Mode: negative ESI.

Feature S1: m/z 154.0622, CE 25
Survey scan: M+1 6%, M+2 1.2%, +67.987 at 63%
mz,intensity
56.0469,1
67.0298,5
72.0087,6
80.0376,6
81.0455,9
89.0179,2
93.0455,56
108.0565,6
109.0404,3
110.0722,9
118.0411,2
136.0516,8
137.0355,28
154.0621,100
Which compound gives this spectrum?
histidine, C6H9N3O2, [M-H]-, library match (level 2). SMILES NC(Cc1cnc[nH]1)C(=O)O Regioisomers cannot be ruled out by MS2. Compound class: Carboxylic acids and derivatives. RT 2.0 min.
Peak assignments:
m/z 67.0298 C3H3N2- (loss of C3H5NO2)
m/z 72.0087 C2H2NO2- (loss of C4H6N2)
m/z 80.0376 C4H4N2-•
m/z 81.0455 C4H5N2- (loss of C2H3NO2)
m/z 93.0455 C5H5N2- (loss of CH3NO2)
m/z 108.0565 C5H6N3- (loss of CH2O2)
m/z 109.0404 C5H5N2O- (loss of CH3NO)
m/z 110.0722 C5H8N3- (loss of CO2)
m/z 118.0411 C6H4N3- (loss of 2 H2O)
m/z 136.0516 C6H6N3O- (loss of H2O)
m/z 137.0355 C6H5N2O2- (loss of NH3)
m/z 154.0621 precursor

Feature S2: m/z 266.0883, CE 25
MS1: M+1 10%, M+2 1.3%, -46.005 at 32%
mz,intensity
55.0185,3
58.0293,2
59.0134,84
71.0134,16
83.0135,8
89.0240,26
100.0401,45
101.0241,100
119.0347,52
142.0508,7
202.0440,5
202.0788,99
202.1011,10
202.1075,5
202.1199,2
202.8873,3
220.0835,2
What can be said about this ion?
Composition C9H16NO8-; not identified further. Likely class: Organooxygen compounds. Estimated probability 1.00. RT 2.4 min.
Peak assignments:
m/z 59.0134 C2H3O2-
m/z 71.0134 C3H3O2- (loss of C6H13NO6)
m/z 83.0135 C4H3O2- (loss of C5H13NO6)
m/z 89.0240 C3H5O3- (loss of C6H11NO5)
m/z 100.0401 C4H6NO2- (loss of C5H10O6)
m/z 101.0241 C4H5O3- (loss of C5H11NO5)
m/z 119.0347 C4H7O4- (loss of C5H9NO4)
m/z 142.0508 C6H8NO3- (loss of C3H8O5)

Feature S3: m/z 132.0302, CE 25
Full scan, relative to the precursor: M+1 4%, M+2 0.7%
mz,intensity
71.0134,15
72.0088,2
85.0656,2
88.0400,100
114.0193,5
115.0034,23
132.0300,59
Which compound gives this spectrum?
Composition C4H6NO4-; not identified further. Likely class: Carboxylic acids and derivatives. Estimated probability 1.00. RT 2.2 min.
Peak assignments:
m/z 71.0134 C3H3O2- (loss of CH3NO2)
m/z 88.0400 C3H6NO2- (loss of CO2)
m/z 114.0193 C4H4NO3- (loss of H2O)
m/z 115.0034 C4H3O4- (loss of NH3)
m/z 132.0300 precursor

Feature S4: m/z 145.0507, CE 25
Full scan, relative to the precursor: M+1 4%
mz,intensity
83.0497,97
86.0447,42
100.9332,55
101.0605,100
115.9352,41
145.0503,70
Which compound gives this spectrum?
Composition C6H9O4-; not identified further. Estimated probability 1.00. RT 2.6 min.
Peak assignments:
m/z 83.0497 C5H7O- (loss of CH2O3)
m/z 101.0605 C5H9O2- (loss of CO2)
m/z 145.0503 precursor

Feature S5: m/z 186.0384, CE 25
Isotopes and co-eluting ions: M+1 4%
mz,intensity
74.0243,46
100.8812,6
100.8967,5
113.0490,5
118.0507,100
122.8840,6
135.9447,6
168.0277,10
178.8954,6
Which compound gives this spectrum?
Ion C5H9NNaO5-, likely [M-H+HCOONa]- of C4H9NO3; structure open. Another ion of the same compound would help confirm this. Estimated probability 0.91. RT 2.1 min.
Peak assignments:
m/z 74.0243 C2H4NO2- (loss of C3H5NaO3)
m/z 118.0507 C4H8NO3- (loss of CHNaO2)
m/z 168.0277 C5H7NNaO4- (loss of H2O)

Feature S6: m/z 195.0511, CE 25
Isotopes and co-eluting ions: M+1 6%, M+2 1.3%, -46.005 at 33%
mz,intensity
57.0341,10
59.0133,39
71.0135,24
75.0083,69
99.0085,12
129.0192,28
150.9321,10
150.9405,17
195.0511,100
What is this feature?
Formula C6H12O7, ion [M-H]-. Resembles Gluconic acid (O=C(O)C(O)C(O)C(O)C(O)CO) but not peak for peak; possibly an isomer. No standard was run, so an isomer is possible. Belongs to Organic oxygen compounds / Organooxygen compounds. RT 2.4 min.
Peak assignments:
m/z 57.0341 C3H5O- (loss of C3H6O6)
m/z 59.0133 C2H3O2- (loss of C4H8O5)
m/z 71.0135 C3H3O2- (loss of C3H8O5)
m/z 75.0083 C2H3O3- (loss of C4H8O4)
m/z 99.0085 C4H3O3- (loss of C2H8O4)
m/z 129.0192 C5H5O4- (loss of CH6O3)
m/z 195.0511 precursor

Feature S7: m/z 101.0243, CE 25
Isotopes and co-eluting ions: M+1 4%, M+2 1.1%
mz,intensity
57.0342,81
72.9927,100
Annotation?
Ion C4H5O3-, likely [M-H]- of C4H6O3; structure open. Estimated probability 0.92. RT 2.4 min.
Candidates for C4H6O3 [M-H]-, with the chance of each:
Acetoacetic acid, CC(=O)CC(=O)O (11%)
Succinic acid semialdehyde, O=CCCC(=O)O (7%)
2-hydroxy-2-butenoic acid, CC=C(O)C(=O)O (5%)
Ethyl glyoxylate, CCOC(=O)C=O (3%)
other (74%)
Peak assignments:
m/z 57.0342 C3H5O- (loss of CO2)
m/z 72.9927 C2HO3- (loss of C2H4)

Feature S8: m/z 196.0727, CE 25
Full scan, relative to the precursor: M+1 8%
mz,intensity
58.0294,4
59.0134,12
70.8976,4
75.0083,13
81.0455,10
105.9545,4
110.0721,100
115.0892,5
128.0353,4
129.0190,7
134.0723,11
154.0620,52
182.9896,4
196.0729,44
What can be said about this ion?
[M-H]-, C8H11N3O3, O=C(C)NC(Cc1cnc[nH]1)C(=O)O, N-Acetylhistidine [level 2] Regioisomers cannot be ruled out by MS2. (Organic acids and derivatives / Carboxylic acids and derivatives). RT 2.3 min.
Peak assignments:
m/z 58.0294 C2H4NO- (loss of C6H6N2O2)
m/z 59.0134 C2H3O2- acetate or sugar cross-ring ion
m/z 81.0455 C4H5N2- (loss of C4H5NO3)
m/z 110.0721 C5H8N3- (loss of C3H2O3)
m/z 134.0723 C7H8N3- (loss of CH2O3)
m/z 154.0620 C6H8N3O2- (loss of C2H2O)
m/z 196.0729 precursor

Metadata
Species: Homo sapiens
MS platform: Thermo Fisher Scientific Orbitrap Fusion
Sample: clinical group: maternal vitamin D sufficient (25-D >45 ng/mL); material: infant stool; extract: methanol; vitamin d status: High; chromatography: Reversed phase; Phenomenex Luna C18 (100 mm x 1 mm, 3-micron, 100 angstrom Pore); sample source: Infant Stool MS Ionization
Study: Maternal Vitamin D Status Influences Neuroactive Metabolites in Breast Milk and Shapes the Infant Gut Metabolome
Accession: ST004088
